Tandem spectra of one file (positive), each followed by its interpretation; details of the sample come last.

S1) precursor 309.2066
strong (>30%): 81.0704 [C6H9+] 93.0703 [C7H9+] 95.0860 [C7H11+] 99.0445 [C5H7O2+] 107.0858 [C8H11+] 109.0651 [C7H9O+] 109.1015 [C8H13+] 121.1013 [C9H13+ loss of C9H16O4] 123.0806 [C8H11O+ loss of C10H18O3] 125.0962 [C8H13O+ loss of C10H16O3] 127.1118 [C8H15O+ loss of C10H14O3] 163.1116 [C11H15O+ loss of C7H14O3] 205.1222 [C13H17O2+ loss of C5H12O2] 223.1326 [C13H19O3+ loss of C5H10O] 291.1999 309.2111
medium (5-30%): 83.0497 [C5H7O+] 99.0808 [C6H11O+] 105.0702 [C8H9+] 135.0805 [C9H11O+ loss of C9H18O3] 137.0961 [C9H13O+ loss of C9H16O3] 273.1887
ID: Composition C18H29O4+; not identified further. Estimated probability 0.99. Eluted at 222 s.

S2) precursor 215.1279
strong (>30%): 101.0601 [C5H9O2+ loss of C6H10O2] 111.0444 [C6H7O2+ loss of C5H12O2] 129.0547 [C6H9O3+ loss of C5H10O] 215.1277 [C11H19O4+ (precursor)]
medium (5-30%): 83.0497 [C5H7O+ loss of C6H12O3] 112.0476 147.0652 [C6H11O4+ loss of C5H8]
weak (<5%): 95.0860 [C7H11+ loss of C4H8O4] 102.0635 130.0580 156.1747 179.1067 [C11H15O2+ loss of 2 H2O]
ID: Composition C11H19O4+; not identified further. Estimated probability 1.00. Eluted at 222 s.

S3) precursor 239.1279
strong (>30%): 105.0338 [C7H5O+ loss of C6H14O3] 163.0752 [C10H11O2+ loss of C3H8O2]
medium (5-30%): 106.0371 164.0786
ID: C13H19O4+; most likely C13H18O4 as [M+H]+. No structure assigned. Estimated probability 0.97. Eluted at 223 s.

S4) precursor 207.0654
strong (>30%): 149.0597 [C9H9O2+ loss of C2H2O2] 179.0701 [C10H11O3+ loss of CO] 207.0652 [C11H11O4+ (precursor)]
medium (5-30%): 91.0546 [C7H7+ loss of C4H4O4] 93.0339 [C6H5O+ loss of C5H6O3] 93.0703 [C7H9+ loss of C4H2O4] 95.0495 [C6H7O+ loss of C5H4O3] 106.0416 [C7H6O+•] 107.0859 [C8H11+ loss of C3O4] 119.0493 [C8H7O+ loss of C3H4O3] 121.0649 [C8H9O+ loss of C3H2O3] 123.0806 [C8H11O+ loss of C3O3] 125.0598 [C7H9O2+ loss of C4H2O2] 136.0520 [C8H8O2+•] 147.0440 [C9H7O2+ loss of C2H4O2] 149.0960 151.0753 [C9H11O2+ loss of C2O2] 153.0910 164.0467 [C9H8O3+•] 177.0546 [C10H9O3+ loss of CH2O] 181.0859 192.0414 [C10H8O4+•]
ID: Composition C11H11O4+; not identified further. Estimated probability 1.00. Eluted at 224 s.

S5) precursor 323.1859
strong (>30%): 85.0290 [C4H5O2+] 231.1742 [C16H23O+ loss of C2H4O4] 259.1690 [C17H23O2+ loss of CH2O2 + H2O] 323.1845 [C18H27O5+ (precursor)]
medium (5-30%): 81.0705 [C6H9+] 93.0703 [C7H9+] 95.0859 [C7H11+] 99.0445 [C5H7O2+] 99.0808 [C6H11O+] 107.0858 [C8H11+] 109.0651 [C7H9O+] 123.0806 [C8H11O+] 125.0961 [C8H13O+ loss of C10H14O4] 127.0391 [C6H7O3+ loss of C12H20O2] 127.0755 [C7H11O2+ loss of C11H16O3] 145.0512 145.1013 [C11H13+ loss of C7H14O5] 153.0908 [C9H13O2+ loss of C9H14O3] 197.0121 277.1797 [C17H25O3+ loss of CH2O2] 289.1843 305.1739 [C18H25O4+ loss of H2O]
ID: C18H27O5+; most likely C18H26O5 as [M+H]+. No structure assigned. Estimated probability 0.81. Eluted at 227 s.
Candidates for C18H26O5 [M+H]+, with the chance of each: CC=CCC1C(=O)OC2OC3(C)CCC4C(C)CCC1C24OO3 7%; C=C1COC2OC3OC4(C)CCC5C(C)CCC(C12C)C35OO4 5%; other 88%

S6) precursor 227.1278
strong (>30%): 97.1016 [C7H13+ loss of C5H6O4] 125.0962 [C8H13O+ loss of C4H6O3] 227.1276 [C12H19O4+ (precursor)]
medium (5-30%): 79.0548 [C6H7+ loss of C6H12O4] 81.0705 [C6H9+ loss of C6H10O4] 83.0861 [C6H11+ loss of C6H8O4] 93.0703 [C7H9+ loss of C5H10O4] 95.0861 [C7H11+ loss of C5H8O4] 107.0859 [C8H11+ loss of C4H8O4] 109.1015 [C8H13+ loss of C4H6O4] 111.0808 [C7H11O+ loss of C5H8O3] 121.1014 [C9H13+ loss of C3H6O4] 123.0807 [C8H11O+ loss of C4H8O3] 135.0807 [C9H11O+ loss of C3H8O3] 147.1168 [C11H15+ loss of CH4O4] 151.1117 [C10H15O+ loss of C2H4O3] 167.0703 [C9H11O3+ loss of C3H8O] 167.1430 171.1020 [C9H15O3+ loss of C3H4O] 180.1747 189.1121 [C9H17O4+ loss of C3H2] 209.1535
ID: Composition C12H19O4+; not identified further. May be an in-source fragment. Estimated probability 0.99. Eluted at 228 s.

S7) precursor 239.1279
strong (>30%): 105.0338 [C7H5O+ loss of C6H14O3] 163.0752 [C10H11O2+ loss of C3H8O2]
medium (5-30%): 106.0371 164.0786
weak (<5%): 117.0912 [C6H13O2+ loss of C7H6O2]
ID: C13H19O4+; most likely C13H18O4 as [M+H]+. No structure assigned. Class: Benzene and substituted derivatives. Estimated probability 0.97. Eluted at 229 s.

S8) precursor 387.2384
strong (>30%): 83.0861 [C6H11+] 97.1016 [C7H13+] 107.0859 [C8H11+] 125.0962 [C8H13O+] 189.1120 [C9H17O4+ loss of C11H18O3] 387.2378 [C20H35O7+ (precursor)]
medium (5-30%): 79.0548 [C6H7+] 81.0705 [C6H9+] 98.1049 126.0996 135.0804 [C9H11O+] 143.1067 [C8H15O2+] 153.0910 [C9H13O2+] 171.1015 [C9H15O3+] 190.1154 199.1328 [C11H19O3+ loss of C9H16O4] 227.1274 [C12H19O4+ loss of C8H16O3] 245.1378 [C12H21O5+ loss of C8H14O2] 266.2477 284.2581 285.2613 369.2281 [C20H33O6+ loss of H2O]
ID: Composition C20H35O7+; not identified further. Estimated probability 1.00. Eluted at 229 s.

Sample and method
Source given for the study: environmental samples
Mass spectrometer: Q Exactive
Preparation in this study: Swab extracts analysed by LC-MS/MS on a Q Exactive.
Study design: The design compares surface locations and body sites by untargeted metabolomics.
Material: car surface swab
Data set: MS Human habitat Group 3
